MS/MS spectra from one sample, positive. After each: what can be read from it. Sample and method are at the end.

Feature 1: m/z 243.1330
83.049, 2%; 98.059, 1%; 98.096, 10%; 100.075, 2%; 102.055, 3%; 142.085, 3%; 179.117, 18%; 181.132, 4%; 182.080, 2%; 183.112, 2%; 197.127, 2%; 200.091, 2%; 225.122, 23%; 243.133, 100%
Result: Ion C11H19N2O4+, likely [M+H]+ of C11H18N2O4; structure open. Estimated probability 0.72. Retention 58 s.
Peak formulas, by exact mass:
  243.133 C11H19N2O4+ (precursor)
  225.122 C11H17N2O3+ (H2O lost)
  200.091 C9H14NO4+ (C2H5N lost)
  197.127 C10H17N2O2+ (CH2O2 lost)
  183.112 C9H15N2O2+ (C2H4O2 lost)
  182.080 C9H12NO3+ (C2H7NO lost)
  181.132 C10H17N2O+ (CH2O3 lost)
  179.117 C10H15N2O+ (CH2O2 + H2O lost)
  142.085 C7H12NO2+
  102.055 C4H8NO2+
  100.075 C5H10NO+
  98.096 C6H12N+
  98.059 C5H8NO+
  83.049 C5H7O+

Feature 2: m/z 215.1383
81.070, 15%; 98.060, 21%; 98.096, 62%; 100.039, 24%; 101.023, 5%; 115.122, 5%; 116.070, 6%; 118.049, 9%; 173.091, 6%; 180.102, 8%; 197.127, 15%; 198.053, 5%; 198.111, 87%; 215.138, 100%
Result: Ion C10H19N2O3+, likely [M+H]+ of C10H18N2O3; structure open. Estimated probability 0.98. Retention 61 s.
Peak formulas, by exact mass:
  215.138 C10H19N2O3+ (precursor)
  198.111 C10H16NO3+ (NH3 lost)
  197.127 C10H17N2O2+ (H2O lost)
  180.102 C10H14NO2+ (H2O + NH3 lost)
  173.091 C7H13N2O3+ (C3H6 lost)
  118.049 C4H8NO3+ (C6H11N lost)
  116.070 C5H10NO2+ (C5H9NO lost)
  115.122 C6H15N2+
  101.023 C4H5O3+
  100.039 C4H6NO2+
  98.096 C6H12N+
  98.060 C5H8NO+
  81.070 C6H9+

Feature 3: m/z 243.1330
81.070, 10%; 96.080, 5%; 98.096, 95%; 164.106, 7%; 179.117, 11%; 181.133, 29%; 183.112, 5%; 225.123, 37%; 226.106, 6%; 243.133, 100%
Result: Composition C11H19N2O4+; not identified further. Estimated probability 1.00. Retention 64 s.
Peak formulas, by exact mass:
  243.133 C11H19N2O4+ (precursor)
  226.106 C11H16NO4+ (NH3 lost)
  225.123 C11H17N2O3+ (H2O lost)
  183.112 C9H15N2O2+ (C2H4O2 lost)
  181.133 C10H17N2O+ (CH2O3 lost)
  179.117 C10H15N2O+ (CH2O2 + H2O lost)
  164.106 C10H14NO+ (CH5NO3 lost)
  98.096 C6H12N+
  96.080 C6H10N+
  81.070 C6H9+

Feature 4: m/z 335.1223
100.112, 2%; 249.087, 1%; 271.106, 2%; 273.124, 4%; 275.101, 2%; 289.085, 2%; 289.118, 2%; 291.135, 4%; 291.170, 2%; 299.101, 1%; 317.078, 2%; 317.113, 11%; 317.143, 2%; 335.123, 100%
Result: Composition C16H19N2O6+; not identified further. Estimated probability 0.94. Retention 67 s.
Peak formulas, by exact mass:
  335.123 C16H19N2O6+ (precursor)
  317.113 C16H17N2O5+ (H2O lost)
  299.101 C16H15N2O4+ (2 H2O lost)
  289.118 C15H17N2O4+ (CH2O2 lost)
  275.101 C14H15N2O4+ (C2H4O2 lost)
  271.106 C15H15N2O3+ (CH2O2 + H2O lost)
  100.112 C6H14N+

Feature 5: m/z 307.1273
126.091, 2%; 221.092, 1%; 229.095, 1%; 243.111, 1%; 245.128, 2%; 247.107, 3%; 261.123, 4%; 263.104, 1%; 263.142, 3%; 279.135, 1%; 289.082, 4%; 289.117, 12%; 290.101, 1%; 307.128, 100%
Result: Composition C15H19N2O5+; not identified further. Estimated probability 1.00. Retention 69 s.
Peak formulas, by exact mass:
  307.128 C15H19N2O5+ (precursor)
  290.101 C15H16NO5+ (NH3 lost)
  289.117 C15H17N2O4+ (H2O lost)
  261.123 C14H17N2O3+ (CH2O2 lost)
  247.107 C13H15N2O3+ (C2H4O2 lost)
  245.128 C14H17N2O2+ (CH2O3 lost)
  243.111 C14H15N2O2+ (CH2O2 + H2O lost)
  229.095 C13H13N2O2+ (C2H6O3 lost)
  221.092 C11H13N2O3+ (C4H6O2 lost)
  126.091 C7H12NO+

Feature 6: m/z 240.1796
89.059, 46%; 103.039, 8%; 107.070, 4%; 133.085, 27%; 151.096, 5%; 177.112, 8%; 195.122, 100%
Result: Ion C10H26NO5+, likely [M+NH4]+ of C10H22O5; structure open. Estimated probability 0.94. Retention 77 s.
Possible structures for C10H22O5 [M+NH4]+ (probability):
  3,6,9,12-Tetraoxatetradecan-1-ol, CCOCCOCCOCCOCCO: 43%
  none of these: 57%
Peak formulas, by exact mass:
  195.122 C8H19O5+ (C2H7N lost)
  177.112 C8H17O4+ (C2H9NO lost)
  151.096 C6H15O4+ (C4H11NO lost)
  107.070 C4H11O3+
  103.039 C4H7O3+
  89.059 C4H9O2+

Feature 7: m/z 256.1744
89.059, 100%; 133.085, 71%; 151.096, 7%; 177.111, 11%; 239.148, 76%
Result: C10H22O6, seen as [M+NH4]+; assigned to pentaethylene glycol, OCCOCCOCCOCCOCCO. Estimated probability 0.91. Retention 128 s.
Possible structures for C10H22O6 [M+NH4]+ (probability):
  pentaethylene glycol, OCCOCCOCCOCCOCCO: 91%
  none of these: 9%
Peak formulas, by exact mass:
  239.148 C10H23O6+ (NH3 lost)
  177.111 C8H17O4+ (C2H9NO2 lost)
  151.096 C6H15O4+
  133.085 C6H13O3+
  89.059 C4H9O2+

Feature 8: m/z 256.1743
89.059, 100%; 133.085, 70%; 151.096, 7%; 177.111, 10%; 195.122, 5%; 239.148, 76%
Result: C10H22O6, seen as [M+NH4]+; assigned to pentaethylene glycol, OCCOCCOCCOCCOCCO. Likely class: Organooxygen compounds. Estimated probability 0.91. Retention 139 s.
Possible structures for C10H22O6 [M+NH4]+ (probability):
  pentaethylene glycol, OCCOCCOCCOCCOCCO: 91%
  none of these: 9%
Peak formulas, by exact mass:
  239.148 C10H23O6+ (NH3 lost)
  195.122 C8H19O5+ (C2H7NO lost)
  177.111 C8H17O4+ (C2H9NO2 lost)
  151.096 C6H15O4+
  133.085 C6H13O3+
  89.059 C4H9O2+

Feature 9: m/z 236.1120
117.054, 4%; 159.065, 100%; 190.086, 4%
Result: C9H14O6, seen as [M+NH4]+; assigned to triacetin, CC(=O)OCC(COC(C)=O)OC(C)=O. Estimated probability 0.90. Retention 146 s.
Possible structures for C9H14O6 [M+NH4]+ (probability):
  triacetin, CC(=O)OCC(COC(C)=O)OC(C)=O: 90%
  none of these: 10%
Peak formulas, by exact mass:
  159.065 C7H11O4+ (C2H7NO2 lost)
  117.054 C5H9O3+

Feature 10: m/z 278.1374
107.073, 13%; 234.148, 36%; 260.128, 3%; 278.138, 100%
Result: Composition C15H20NO4+; not identified further. Estimated probability 0.99. Retention 148 s.
Peak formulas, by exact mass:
  278.138 C15H20NO4+ (precursor)
  234.148 C14H20NO2+ (CO2 lost)
  107.073 C7H9N+•

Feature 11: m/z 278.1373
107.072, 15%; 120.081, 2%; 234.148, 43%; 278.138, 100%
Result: Composition C15H20NO4+; not identified further. Estimated probability 0.99. Retention 153 s.
Peak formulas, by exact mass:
  278.138 C15H20NO4+ (precursor)
  234.148 C14H20NO2+ (CO2 lost)
  120.081 C8H10N+
  107.072 C7H9N+•

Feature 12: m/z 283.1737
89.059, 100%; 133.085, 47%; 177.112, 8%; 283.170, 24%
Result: Neutral formula C12H26O7 ([M+H]+); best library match Hexaethylene glycol, SMILES OCCOCCOCCOCCOCCOCCO. Retention 164 s.
Peak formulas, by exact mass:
  177.112 C8H17O4+
  133.085 C6H13O3+
  89.059 C4H9O2+

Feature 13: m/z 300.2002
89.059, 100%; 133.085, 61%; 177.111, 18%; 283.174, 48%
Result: C12H26O7, seen as [M+NH4]+; assigned to Hexaethylene glycol, OCCOCCOCCOCCOCCOCCO. Likely class: Organooxygen compounds. Estimated probability 0.95. Retention 166 s.
Possible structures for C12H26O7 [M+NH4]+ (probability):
  Hexaethylene glycol, OCCOCCOCCOCCOCCOCCO: 95%
  none of these: 5%
Peak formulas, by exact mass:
  283.174 C12H27O7+ (NH3 lost)
  133.085 C6H13O3+
  89.059 C4H9O2+

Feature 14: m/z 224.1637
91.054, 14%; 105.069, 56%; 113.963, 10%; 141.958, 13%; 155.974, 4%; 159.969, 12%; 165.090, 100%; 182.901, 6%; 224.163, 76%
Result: Composition C13H22NO2+; not identified further. Estimated probability 1.00. Retention 177 s.
Peak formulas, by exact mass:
  224.163 C13H22NO2+ (precursor)
  165.090 C10H13O2+ (C3H9N lost)
  105.069 C8H9+
  91.054 C7H7+

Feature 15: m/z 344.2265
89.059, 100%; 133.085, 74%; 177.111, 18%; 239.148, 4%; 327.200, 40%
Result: C14H30O8, seen as [M+NH4]+; assigned to heptaethylene glycol, OCCOCCOCCOCCOCCOCCOCCO. Likely class: Organooxygen compounds. Estimated probability 0.96. Retention 196 s.
Possible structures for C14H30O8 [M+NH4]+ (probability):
  heptaethylene glycol, OCCOCCOCCOCCOCCOCCOCCO: 96%
  none of these: 4%
Peak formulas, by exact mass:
  327.200 C14H31O8+ (NH3 lost)
  239.148 C10H23O6+
  177.111 C8H17O4+
  133.085 C6H13O3+
  89.059 C4H9O2+

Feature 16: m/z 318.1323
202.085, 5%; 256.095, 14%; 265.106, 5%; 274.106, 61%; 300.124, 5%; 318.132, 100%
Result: Ion C17H20NO5+, likely [M+H]+ of C17H19NO5; structure open. Estimated probability 0.71. Retention 198 s.
Peak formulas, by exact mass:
  318.132 C17H20NO5+ (precursor)
  274.106 C15H16NO4+ (C2H4O lost)
  265.106 C14H17O5+ (C3H3N lost)
  256.095 C15H14NO3+ (C2H6O2 lost)
  202.085 C12H12NO2+

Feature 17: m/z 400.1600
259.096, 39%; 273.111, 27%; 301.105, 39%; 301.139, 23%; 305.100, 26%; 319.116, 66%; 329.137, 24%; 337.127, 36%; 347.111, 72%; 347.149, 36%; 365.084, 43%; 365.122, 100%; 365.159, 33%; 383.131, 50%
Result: Ion C18H26NO9+, likely [M+NH4]+ of C18H22O9; structure open. Estimated probability 0.96. Retention 201 s.
Peak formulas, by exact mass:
  365.122 C18H21O8+ (H2O + NH3 lost)
  347.111 C18H19O7+ (2 H2O + NH3 lost)
  337.127 C17H21O7+ (CH5NO2 lost)
  319.116 C17H19O6+ (CH7NO3 lost)
  305.100 C16H17O6+ (C2H9NO3 lost)
  301.105 C17H17O5+ (CH9NO4 lost)
  273.111 C16H17O4+
  259.096 C15H15O4+

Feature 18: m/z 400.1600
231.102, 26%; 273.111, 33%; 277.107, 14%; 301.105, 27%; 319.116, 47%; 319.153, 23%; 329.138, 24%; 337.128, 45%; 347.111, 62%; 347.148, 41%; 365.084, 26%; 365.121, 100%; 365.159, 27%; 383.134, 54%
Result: Ion C18H26NO9+, likely [M+NH4]+ of C18H22O9; structure open. Estimated probability 0.94. Retention 207 s.
Peak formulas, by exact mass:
  365.121 C18H21O8+ (H2O + NH3 lost)
  347.111 C18H19O7+ (2 H2O + NH3 lost)
  337.128 C17H21O7+ (CH5NO2 lost)
  319.116 C17H19O6+ (CH7NO3 lost)
  301.105 C17H17O5+ (CH9NO4 lost)
  277.107 C15H17O5+
  273.111 C16H17O4+
  231.102 C14H15O3+

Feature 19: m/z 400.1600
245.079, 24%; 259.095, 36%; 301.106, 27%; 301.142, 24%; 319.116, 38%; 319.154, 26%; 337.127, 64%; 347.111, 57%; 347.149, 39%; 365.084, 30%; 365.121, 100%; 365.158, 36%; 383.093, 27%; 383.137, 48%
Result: Ion C18H26NO9+, likely [M+NH4]+ of C18H22O9; structure open. Estimated probability 0.95. Retention 213 s.
Peak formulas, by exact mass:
  365.121 C18H21O8+ (H2O + NH3 lost)
  347.111 C18H19O7+ (2 H2O + NH3 lost)
  337.127 C17H21O7+ (CH5NO2 lost)
  319.116 C17H19O6+ (CH7NO3 lost)
  301.106 C17H17O5+ (CH9NO4 lost)
  259.095 C15H15O4+

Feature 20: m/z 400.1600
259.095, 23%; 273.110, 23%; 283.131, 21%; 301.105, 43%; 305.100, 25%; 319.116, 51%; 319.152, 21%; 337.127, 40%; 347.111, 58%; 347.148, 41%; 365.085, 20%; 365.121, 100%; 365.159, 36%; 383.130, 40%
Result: Ion C18H26NO9+, likely [M+NH4]+ of C18H22O9; structure open. Estimated probability 0.96. Retention 220 s.
Peak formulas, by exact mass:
  365.121 C18H21O8+ (H2O + NH3 lost)
  347.111 C18H19O7+ (2 H2O + NH3 lost)
  337.127 C17H21O7+ (CH5NO2 lost)
  319.116 C17H19O6+ (CH7NO3 lost)
  305.100 C16H17O6+ (C2H9NO3 lost)
  301.105 C17H17O5+ (CH9NO4 lost)
  273.110 C16H17O4+
  259.095 C15H15O4+

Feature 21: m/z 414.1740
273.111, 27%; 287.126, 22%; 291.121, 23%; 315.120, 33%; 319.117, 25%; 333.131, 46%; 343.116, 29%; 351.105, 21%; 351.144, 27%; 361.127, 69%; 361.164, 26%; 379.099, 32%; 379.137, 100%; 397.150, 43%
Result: Ion C19H28NO9+, likely [M+NH4]+ of C19H24O9; structure open. Estimated probability 0.97. Retention 234 s.
Peak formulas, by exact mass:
  379.137 C19H23O8+ (H2O + NH3 lost)
  361.127 C19H21O7+ (2 H2O + NH3 lost)
  351.105 C17H19O8+ (C2H9NO lost)
  343.116 C19H19O6+ (H9NO3 lost)
  333.131 C18H21O6+ (CH7NO3 lost)
  319.117 C17H19O6+ (C2H9NO3 lost)
  291.121 C16H19O5+
  287.126 C17H19O4+
  273.111 C16H17O4+

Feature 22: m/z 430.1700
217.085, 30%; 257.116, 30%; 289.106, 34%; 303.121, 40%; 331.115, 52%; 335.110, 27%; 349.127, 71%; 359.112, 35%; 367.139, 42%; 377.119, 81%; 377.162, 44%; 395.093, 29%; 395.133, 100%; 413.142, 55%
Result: Ion C19H28NO10+, likely [M+NH4]+ of C19H24O10; structure open. Estimated probability 0.95. Retention 236 s.
Peak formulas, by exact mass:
  413.142 C19H25O10+ (NH3 lost)
  395.133 C19H23O9+ (H2O + NH3 lost)
  359.112 C19H19O7+ (H9NO3 lost)
  349.127 C18H21O7+ (CH7NO3 lost)
  331.115 C18H19O6+ (CH9NO4 lost)
  303.121 C17H19O5+
  289.106 C16H17O5+
  257.116 C16H17O3+
  217.085 C13H13O3+

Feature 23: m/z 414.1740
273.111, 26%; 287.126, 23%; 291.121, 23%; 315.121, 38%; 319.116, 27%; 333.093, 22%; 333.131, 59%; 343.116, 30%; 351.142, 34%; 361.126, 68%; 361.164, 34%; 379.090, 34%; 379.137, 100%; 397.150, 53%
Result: Ion C19H28NO9+, likely [M+NH4]+ of C19H24O9; structure open. Estimated probability 0.95. Retention 247 s.
Peak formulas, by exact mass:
  379.137 C19H23O8+ (H2O + NH3 lost)
  361.126 C19H21O7+ (2 H2O + NH3 lost)
  351.142 C18H23O7+ (CH5NO2 lost)
  343.116 C19H19O6+ (H9NO3 lost)
  333.131 C18H21O6+ (CH7NO3 lost)
  319.116 C17H19O6+ (C2H9NO3 lost)
  315.121 C18H19O5+ (CH9NO4 lost)
  291.121 C16H19O5+
  287.126 C17H19O4+
  273.111 C16H17O4+

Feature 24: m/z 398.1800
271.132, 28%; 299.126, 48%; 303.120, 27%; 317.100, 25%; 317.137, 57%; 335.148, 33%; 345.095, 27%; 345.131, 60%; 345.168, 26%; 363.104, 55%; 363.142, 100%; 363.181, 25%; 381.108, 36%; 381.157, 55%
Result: Ion C19H28NO8+, likely [M+NH4]+ of C19H24O8; structure open. Estimated probability 0.92. Retention 252 s.
Peak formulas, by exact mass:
  363.142 C19H23O7+ (H2O + NH3 lost)
  345.131 C19H21O6+ (2 H2O + NH3 lost)
  335.148 C18H23O6+ (CH5NO2 lost)
  317.137 C18H21O5+ (CH7NO3 lost)
  317.100 C17H17O6+ (C2H11NO2 lost)
  303.120 C17H19O5+ (C2H9NO3 lost)
  299.126 C18H19O4+ (CH9NO4 lost)
  271.132 C17H19O3+

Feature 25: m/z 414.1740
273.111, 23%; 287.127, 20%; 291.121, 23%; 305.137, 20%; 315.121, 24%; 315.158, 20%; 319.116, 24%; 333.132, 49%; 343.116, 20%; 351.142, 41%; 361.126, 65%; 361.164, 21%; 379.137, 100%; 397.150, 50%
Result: Ion C19H28NO9+, likely [M+NH4]+ of C19H24O9; structure open. Estimated probability 0.97. Retention 253 s.
Peak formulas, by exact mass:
  379.137 C19H23O8+ (H2O + NH3 lost)
  361.126 C19H21O7+ (2 H2O + NH3 lost)
  351.142 C18H23O7+ (CH5NO2 lost)
  343.116 C19H19O6+ (H9NO3 lost)
  333.132 C18H21O6+ (CH7NO3 lost)
  319.116 C17H19O6+ (C2H9NO3 lost)
  315.121 C18H19O5+ (CH9NO4 lost)
  305.137 C17H21O5+
  291.121 C16H19O5+
  287.127 C17H19O4+
  273.111 C16H17O4+

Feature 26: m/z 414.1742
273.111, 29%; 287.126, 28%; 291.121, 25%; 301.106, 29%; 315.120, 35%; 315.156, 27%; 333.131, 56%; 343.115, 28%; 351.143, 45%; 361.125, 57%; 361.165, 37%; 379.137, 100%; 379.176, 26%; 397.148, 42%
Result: Ion C19H28NO9+, likely [M+NH4]+ of C19H24O9; structure open. Estimated probability 0.96. Retention 259 s.
Peak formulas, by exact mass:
  397.148 C19H25O9+ (NH3 lost)
  379.137 C19H23O8+ (H2O + NH3 lost)
  351.143 C18H23O7+ (CH5NO2 lost)
  343.115 C19H19O6+ (H9NO3 lost)
  333.131 C18H21O6+ (CH7NO3 lost)
  315.120 C18H19O5+ (CH9NO4 lost)
  301.106 C17H17O5+
  291.121 C16H19O5+
  287.126 C17H19O4+
  273.111 C16H17O4+

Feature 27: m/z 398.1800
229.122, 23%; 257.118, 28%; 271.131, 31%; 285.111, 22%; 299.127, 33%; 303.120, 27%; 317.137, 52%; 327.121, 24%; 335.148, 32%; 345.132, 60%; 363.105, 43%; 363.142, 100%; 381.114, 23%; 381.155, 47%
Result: Ion C19H28NO8+, likely [M+NH4]+ of C19H24O8; structure open. Estimated probability 0.96. Retention 270 s.
Peak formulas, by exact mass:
  363.142 C19H23O7+ (H2O + NH3 lost)
  345.132 C19H21O6+ (2 H2O + NH3 lost)
  335.148 C18H23O6+ (CH5NO2 lost)
  327.121 C19H19O5+ (H9NO3 lost)
  317.137 C18H21O5+ (CH7NO3 lost)
  299.127 C18H19O4+ (CH9NO4 lost)
  285.111 C17H17O4+
  229.122 C15H17O2+

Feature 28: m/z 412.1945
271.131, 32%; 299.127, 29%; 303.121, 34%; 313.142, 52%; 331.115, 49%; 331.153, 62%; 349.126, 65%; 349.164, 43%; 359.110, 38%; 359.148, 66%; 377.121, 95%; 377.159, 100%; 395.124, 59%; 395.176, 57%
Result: Ion C20H30NO8+, likely [M+NH4]+ of C20H26O8; structure open. Estimated probability 0.96. Retention 271 s.
Peak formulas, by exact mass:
  377.159 C20H25O7+ (H2O + NH3 lost)
  359.148 C20H23O6+ (2 H2O + NH3 lost)
  349.164 C19H25O6+ (CH5NO2 lost)
  349.126 C18H21O7+ (C2H9NO lost)
  331.153 C19H23O5+ (CH7NO3 lost)
  331.115 C18H19O6+ (C2H11NO2 lost)
  313.142 C19H21O4+ (CH9NO4 lost)
  303.121 C17H19O5+
  299.127 C18H19O4+
  271.131 C17H19O3+

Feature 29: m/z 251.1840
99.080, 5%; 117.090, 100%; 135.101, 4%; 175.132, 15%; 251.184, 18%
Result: Ion C12H27O5+, likely [M+H]+ of C12H26O5; structure open. Likely class: Organooxygen compounds. Estimated probability 1.00. Retention 273 s.
Possible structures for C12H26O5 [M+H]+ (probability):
  CC(O)COCC(C)OC(C)COCC(C)O: 29%
  Tetrapropylene glycol, CC(O)COC(C)COC(C)COC(C)CO: 18%
  CC(O)COC(C)COCC(C)OCC(C)O: 17%
  1-[2-[2-(2-hydroxypropoxy)propoxy]propoxy]propan-2-ol, CC(O)COCC(C)OCC(C)OCC(C)O: 9%
  3-[3-[3-(3-hydroxypropoxy)propoxy]propoxy]propan-1-ol, OCCCOCCCOCCCOCCCO: 9%
  none of these: 18%
Peak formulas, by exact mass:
  251.184 C12H27O5+ (precursor)
  175.132 C9H19O3+ (C3H8O2 lost)
  135.101 C6H15O3+
  117.090 C6H13O2+
  99.080 C6H11O+

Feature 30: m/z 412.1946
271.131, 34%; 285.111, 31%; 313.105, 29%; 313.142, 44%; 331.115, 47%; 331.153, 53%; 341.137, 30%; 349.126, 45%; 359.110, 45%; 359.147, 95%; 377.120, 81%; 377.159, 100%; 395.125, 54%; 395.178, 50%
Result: Ion C20H30NO8+, likely [M+NH4]+ of C20H26O8; structure open. Estimated probability 0.93. Retention 277 s.
Peak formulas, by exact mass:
  377.159 C20H25O7+ (H2O + NH3 lost)
  359.147 C20H23O6+ (2 H2O + NH3 lost)
  349.126 C18H21O7+ (C2H9NO lost)
  341.137 C20H21O5+ (H9NO3 lost)
  331.153 C19H23O5+ (CH7NO3 lost)
  313.142 C19H21O4+ (CH9NO4 lost)
  313.105 C18H17O5+ (C2H13NO3 lost)
  285.111 C17H17O4+
  271.131 C17H19O3+

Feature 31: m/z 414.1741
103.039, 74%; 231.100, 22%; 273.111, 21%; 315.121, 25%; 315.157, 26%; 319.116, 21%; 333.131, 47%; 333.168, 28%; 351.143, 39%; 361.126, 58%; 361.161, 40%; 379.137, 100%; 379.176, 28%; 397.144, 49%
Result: Ion C19H28NO9+, likely [M+NH4]+ of C19H24O9; structure open. Estimated probability 0.97. Retention 283 s.
Peak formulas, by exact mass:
  379.137 C19H23O8+ (H2O + NH3 lost)
  361.126 C19H21O7+ (2 H2O + NH3 lost)
  351.143 C18H23O7+ (CH5NO2 lost)
  333.131 C18H21O6+ (CH7NO3 lost)
  319.116 C17H19O6+ (C2H9NO3 lost)
  315.121 C18H19O5+ (CH9NO4 lost)
  273.111 C16H17O4+
  231.100 C14H15O3+
  103.039 C4H7O3+

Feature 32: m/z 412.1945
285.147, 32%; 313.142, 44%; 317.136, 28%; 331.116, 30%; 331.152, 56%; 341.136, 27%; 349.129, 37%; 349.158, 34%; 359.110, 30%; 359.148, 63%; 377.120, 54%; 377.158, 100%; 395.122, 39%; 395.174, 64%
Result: Ion C20H30NO8+, likely [M+NH4]+ of C20H26O8; structure open. Estimated probability 0.97. Retention 284 s.
Peak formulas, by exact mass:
  377.158 C20H25O7+ (H2O + NH3 lost)
  359.148 C20H23O6+ (2 H2O + NH3 lost)
  341.136 C20H21O5+ (H9NO3 lost)
  331.152 C19H23O5+ (CH7NO3 lost)
  331.116 C18H19O6+ (C2H11NO2 lost)
  317.136 C18H21O5+ (C2H9NO3 lost)
  313.142 C19H21O4+ (CH9NO4 lost)
  285.147 C18H21O3+

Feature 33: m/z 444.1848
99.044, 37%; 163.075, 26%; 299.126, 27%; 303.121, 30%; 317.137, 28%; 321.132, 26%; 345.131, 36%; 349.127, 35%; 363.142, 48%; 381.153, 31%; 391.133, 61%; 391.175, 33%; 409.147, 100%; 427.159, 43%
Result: Ion C20H30NO10+, likely [M+NH4]+ of C20H26O10; structure open. Estimated probability 0.95. Retention 289 s.
Peak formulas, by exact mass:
  427.159 C20H27O10+ (NH3 lost)
  409.147 C20H25O9+ (H2O + NH3 lost)
  381.153 C19H25O8+ (CH5NO2 lost)
  363.142 C19H23O7+ (CH7NO3 lost)
  349.127 C18H21O7+ (C2H9NO3 lost)
  345.131 C19H21O6+ (CH9NO4 lost)
  321.132 C17H21O6+
  317.137 C18H21O5+
  303.121 C17H19O5+
  299.126 C18H19O4+
  163.075 C10H11O2+
  99.044 C5H7O2+

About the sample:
Source given for the study: environmental samples
MS platform: Q Exactive
Method: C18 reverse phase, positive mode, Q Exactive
Extract: solid phase extraction (PPL), methanol
Material: soil dissolved organic matter
Setting: Amazon rain-forest soil
Project: Soil DOM
